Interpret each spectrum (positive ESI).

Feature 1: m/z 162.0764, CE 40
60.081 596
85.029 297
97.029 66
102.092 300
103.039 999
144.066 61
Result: The ion is C6H12NO4+. Estimated probability 1.00. RT = 488 s.
Candidates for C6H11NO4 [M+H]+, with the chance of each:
- 0.05 3-aminoadipic acid, NC(CCC(=O)O)CC(=O)O
- 0.04 Aminoadipate, NC(CCCC(=O)O)C(=O)O
- 0.04 6-amino-4-hydroxy-6-oxohexanoic acid, NC(=O)CC(O)CCC(=O)O
- 0.87 other
Peak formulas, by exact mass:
- 60.081 C3H10N+
- 85.029 C4H5O2+ (C2H7NO2 lost)
- 97.029 C5H5O2+ (CH7NO2 lost)
- 103.039 C4H7O3+ (C2H5NO lost)
- 144.066 C6H10NO3+ (H2O lost)

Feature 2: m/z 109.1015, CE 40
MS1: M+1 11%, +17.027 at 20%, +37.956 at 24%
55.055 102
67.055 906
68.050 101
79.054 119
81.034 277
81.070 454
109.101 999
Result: The ion is C8H13+. Estimated probability 1.00. RT = 488 s.
Peak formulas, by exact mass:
- 55.055 C4H7+ (C4H6 lost)
- 67.055 C5H7+ (C3H6 lost)
- 79.054 C6H7+ (C2H6 lost)
- 81.070 C6H9+ (C2H4 lost)
- 109.101 precursor

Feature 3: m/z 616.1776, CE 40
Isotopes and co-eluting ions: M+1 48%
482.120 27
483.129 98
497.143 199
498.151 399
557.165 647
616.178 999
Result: No confident match or formula. RT = 489 s

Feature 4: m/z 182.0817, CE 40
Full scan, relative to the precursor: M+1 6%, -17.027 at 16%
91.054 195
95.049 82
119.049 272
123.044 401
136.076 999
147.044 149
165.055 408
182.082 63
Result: The ion is C9H12NO3+. Estimated probability 1.00. RT = 490 s.
Peak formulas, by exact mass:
- 91.054 C7H7+ (C2H5NO3 lost)
- 95.049 C6H7O+ (C3H5NO2 lost)
- 119.049 C8H7O+ (CH5NO2 lost)
- 123.044 C7H7O2+ (C2H5NO lost)
- 136.076 C8H10NO+ (CH2O2 lost)
- 147.044 C9H7O2+ (H2O + NH3 lost)
- 165.055 C9H9O3+ (NH3 lost)
- 182.082 precursor

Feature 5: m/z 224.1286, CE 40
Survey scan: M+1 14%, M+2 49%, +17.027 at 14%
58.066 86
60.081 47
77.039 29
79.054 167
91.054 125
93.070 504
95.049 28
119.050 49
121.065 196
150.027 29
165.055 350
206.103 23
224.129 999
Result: The ion is C12H18NO3+. Estimated probability 1.00. RT = 492 s.
Candidates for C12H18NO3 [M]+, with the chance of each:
- 0.10 tyrosine betaine, C[N+](C)(C)C(Cc1ccc(O)cc1)C(=O)O
- 0.05 C[N+](C)(C)CC(OC(=O)O)c1ccccc1 (in silico)
- 0.85 other
Peak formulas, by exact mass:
- 58.066 C3H8N+
- 60.081 C3H10N+
- 77.039 C6H5+
- 79.054 C6H7+
- 91.054 C7H7+
- 93.070 C7H9+
- 95.049 C6H7O+
- 119.050 C8H7O+
- 121.065 C8H9O+
- 165.055 C9H9O3+ (C3H9N lost)
- 224.129 precursor

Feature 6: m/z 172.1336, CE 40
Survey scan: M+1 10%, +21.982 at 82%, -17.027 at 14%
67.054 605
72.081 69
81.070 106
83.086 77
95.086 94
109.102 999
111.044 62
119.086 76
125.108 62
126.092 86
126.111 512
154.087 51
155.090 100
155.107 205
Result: The ion is C9H18NO2+. Estimated probability 1.00. RT = 492 s.
Peak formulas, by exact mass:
- 67.054 C5H7+
- 81.070 C6H9+ (C3H9NO2 lost)
- 83.086 C6H11+ (C3H7NO2 lost)
- 95.086 C7H11+ (C2H7NO2 lost)
- 109.102 C8H13+ (CH5NO2 lost)
- 119.086 C9H11+ (2 H2O + NH3 lost)
- 155.107 C9H15O2+ (NH3 lost)

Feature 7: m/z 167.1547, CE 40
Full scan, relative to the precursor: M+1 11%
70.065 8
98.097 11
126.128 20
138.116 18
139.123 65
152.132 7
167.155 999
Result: The ion is C10H19N2+. Estimated probability 1.00. RT = 493 s.
Peak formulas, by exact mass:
- 70.065 C4H8N+ (C6H11N lost)
- 98.097 C6H12N+ (C4H7N lost)
- 126.128 C8H16N+ (C2H3N lost)
- 139.123 C8H15N2+ (C2H4 lost)
- 167.155 precursor

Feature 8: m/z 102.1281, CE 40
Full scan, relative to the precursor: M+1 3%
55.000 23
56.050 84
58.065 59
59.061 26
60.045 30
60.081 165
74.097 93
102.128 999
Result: The ion is C6H16N+. Class: Organonitrogen compounds. Estimated probability 0.99. RT = 493 s.
Peak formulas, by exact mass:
- 58.065 C3H8N+ (C3H8 lost)
- 60.081 C3H10N+ (C3H6 lost)
- 74.097 C4H12N+ (C2H4 lost)
- 102.128 precursor

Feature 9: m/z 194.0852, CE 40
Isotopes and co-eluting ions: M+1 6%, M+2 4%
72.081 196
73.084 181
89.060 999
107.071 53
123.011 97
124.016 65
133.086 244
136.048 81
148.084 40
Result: The ion is C7H16NO3S+. Estimated probability 0.90. RT = 493 s.
Peak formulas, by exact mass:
- 72.081 C4H10N+
- 89.060 C4H9O2+
- 107.071 C4H11O3+ (C3H5NS lost)
- 123.011 C3H7O3S+ (C4H9N lost)
- 133.086 C6H13O3+ (CH3NS lost)

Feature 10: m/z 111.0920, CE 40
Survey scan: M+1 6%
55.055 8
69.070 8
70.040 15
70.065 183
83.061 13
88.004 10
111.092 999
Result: The ion is C6H11N2+. Estimated probability 0.99. RT = 493 s.
Peak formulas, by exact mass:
- 55.055 C4H7+ (C2H4N2 lost)
- 69.070 C5H9+ (CH2N2 lost)
- 70.065 C4H8N+ (C2H3N lost)
- 83.061 C4H7N2+ (C2H4 lost)
- 111.092 precursor

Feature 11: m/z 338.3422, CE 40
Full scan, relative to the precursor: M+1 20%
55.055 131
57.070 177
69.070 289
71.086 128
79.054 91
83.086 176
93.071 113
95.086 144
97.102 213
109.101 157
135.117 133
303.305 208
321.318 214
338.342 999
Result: The ion is C22H44NO+. Estimated probability 1.00. RT = 494 s.
Peak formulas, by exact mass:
- 55.055 C4H7+
- 57.070 C4H9+
- 69.070 C5H9+
- 71.086 C5H11+
- 79.054 C6H7+
- 83.086 C6H11+
- 93.071 C7H9+
- 95.086 C7H11+
- 97.102 C7H13+
- 109.101 C8H13+
- 135.117 C10H15+
- 303.305 C22H39+ (H2O + NH3 lost)
- 338.342 precursor

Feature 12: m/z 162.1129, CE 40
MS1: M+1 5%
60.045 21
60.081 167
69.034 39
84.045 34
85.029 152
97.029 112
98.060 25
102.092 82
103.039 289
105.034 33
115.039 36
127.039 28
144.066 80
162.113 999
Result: The ion is C7H16NO3+. Estimated probability 1.00. RT = 494 s.
Peak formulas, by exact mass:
- 60.045 C2H6NO+
- 60.081 C3H10N+
- 69.034 C4H5O+ (C3H11NO2 lost)
- 84.045 C4H6NO+ (C3H10O2 lost)
- 85.029 C4H5O2+ (C3H11NO lost)
- 98.060 C5H8NO+ (C2H8O2 lost)
- 102.092 C5H12NO+ (C2H4O2 lost)
- 103.039 C4H7O3+ (C3H9N lost)
- 162.113 precursor

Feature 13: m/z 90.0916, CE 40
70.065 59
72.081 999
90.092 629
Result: The ion is C4H12NO+. Possibly formed in the source. Estimated probability 1.00. RT = 495 s.
Peak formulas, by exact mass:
- 72.081 C4H10N+ (H2O lost)
- 90.092 precursor

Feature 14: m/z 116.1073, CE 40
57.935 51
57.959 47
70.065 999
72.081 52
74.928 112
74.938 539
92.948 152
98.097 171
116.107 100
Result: The ion is C6H14NO+. Estimated probability 1.00. RT = 495 s.
Peak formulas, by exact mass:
- 70.065 C4H8N+ (C2H6O lost)
- 72.081 C4H10N+ (C2H4O lost)
- 98.097 C6H12N+ (H2O lost)
- 116.107 precursor

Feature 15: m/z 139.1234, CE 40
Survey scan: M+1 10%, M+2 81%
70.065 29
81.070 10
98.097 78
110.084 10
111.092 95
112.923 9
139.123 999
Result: The ion is C8H15N2+. Estimated probability 1.00. RT = 495 s.
Peak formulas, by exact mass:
- 70.065 C4H8N+ (C4H7N lost)
- 81.070 C6H9+ (C2H6N2 lost)
- 98.097 C6H12N+ (C2H3N lost)
- 111.092 C6H11N2+ (C2H4 lost)
- 139.123 precursor

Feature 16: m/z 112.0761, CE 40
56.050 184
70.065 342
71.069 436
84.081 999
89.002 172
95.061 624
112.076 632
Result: The ion is C6H10NO+. Estimated probability 0.98. RT = 496 s.
Candidates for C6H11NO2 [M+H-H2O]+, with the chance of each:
- 0.06 Pipecolic acid, O=C(O)C1CCCCN1
- 0.04 cycloleucine, NC1(C(=O)O)CCCC1
- 0.04 N-Methyl-L-proline, CN1CCCC1C(=O)O
- 0.86 other
Peak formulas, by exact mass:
- 56.050 C3H6N+ (C3H4O lost)
- 70.065 C4H8N+ (C2H2O lost)
- 84.081 C5H10N+ (CO lost)
- 112.076 precursor

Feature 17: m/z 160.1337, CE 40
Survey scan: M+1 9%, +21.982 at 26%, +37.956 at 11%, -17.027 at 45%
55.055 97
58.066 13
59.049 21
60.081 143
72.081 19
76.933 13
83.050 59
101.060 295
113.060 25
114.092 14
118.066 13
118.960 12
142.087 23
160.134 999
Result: The ion is C8H18NO2+. Estimated probability 1.00. RT = 496 s.
Peak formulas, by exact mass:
- 55.055 C4H7+
- 58.066 C3H8N+
- 59.049 C3H7O+
- 60.081 C3H10N+
- 72.081 C4H10N+ (C4H8O2 lost)
- 83.050 C5H7O+ (C3H11NO lost)
- 101.060 C5H9O2+ (C3H9N lost)
- 114.092 C6H12NO+ (C2H6O lost)
- 160.134 precursor

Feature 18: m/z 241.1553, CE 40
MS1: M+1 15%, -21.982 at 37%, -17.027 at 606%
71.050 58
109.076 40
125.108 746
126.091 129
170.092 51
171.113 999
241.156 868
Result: The ion is C12H21N2O3+. Estimated probability 0.91. RT = 496 s.
Peak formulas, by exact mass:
- 71.050 C4H7O+
- 109.076 C6H9N2+
- 125.108 C7H13N2+
- 126.091 C7H12NO+
- 171.113 C8H15N2O2+ (C4H6O lost)
- 241.156 precursor

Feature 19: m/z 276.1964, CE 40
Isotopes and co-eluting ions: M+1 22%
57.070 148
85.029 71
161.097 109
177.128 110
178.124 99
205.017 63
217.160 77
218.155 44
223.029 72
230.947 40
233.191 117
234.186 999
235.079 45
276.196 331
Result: The ion is C17H26NO2+. Estimated probability 0.93. RT = 497 s.
Candidates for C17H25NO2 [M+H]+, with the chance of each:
- 0.10 CC(C)(C)c1cc(C2CC(=O)N2)cc(C(C)(C)C)c1O (in silico)
- 0.03 3-(3,5-ditert-butyl-2-hydroxyphenyl)prop-2-enamide, CC(C)(C)c1cc(C=CC(N)=O)c(O)c(C(C)(C)C)c1
- 0.87 other
Peak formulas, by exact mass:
- 57.070 C4H9+
- 85.029 C4H5O2+
- 161.097 C11H13O+
- 177.128 C12H17O+ (C5H9NO lost)
- 178.124 C11H16NO+ (C6H10O lost)
- 217.160 C15H21O+ (C2H5NO lost)
- 218.155 C14H20NO+ (C3H6O lost)
- 233.191 C16H25O+ (HNCO lost)
- 234.186 C15H24NO+ (C2H2O lost)
- 276.196 precursor

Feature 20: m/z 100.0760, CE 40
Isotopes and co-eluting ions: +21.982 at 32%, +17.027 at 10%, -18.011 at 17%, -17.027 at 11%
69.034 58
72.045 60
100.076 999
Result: The ion is C5H10NO+. Estimated probability 1.00. RT = 497 s.
Peak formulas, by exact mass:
- 69.034 C4H5O+ (CH5N lost)
- 72.045 C3H6NO+ (C2H4 lost)
- 100.076 precursor

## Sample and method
Acquired on: Thermo Q Exactive HF-X Orbitrap
Study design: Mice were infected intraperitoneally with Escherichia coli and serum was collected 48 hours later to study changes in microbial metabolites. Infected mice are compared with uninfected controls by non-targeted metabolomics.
Run type: pooled QC
Method: positive ion data-dependent MS/MS
Sample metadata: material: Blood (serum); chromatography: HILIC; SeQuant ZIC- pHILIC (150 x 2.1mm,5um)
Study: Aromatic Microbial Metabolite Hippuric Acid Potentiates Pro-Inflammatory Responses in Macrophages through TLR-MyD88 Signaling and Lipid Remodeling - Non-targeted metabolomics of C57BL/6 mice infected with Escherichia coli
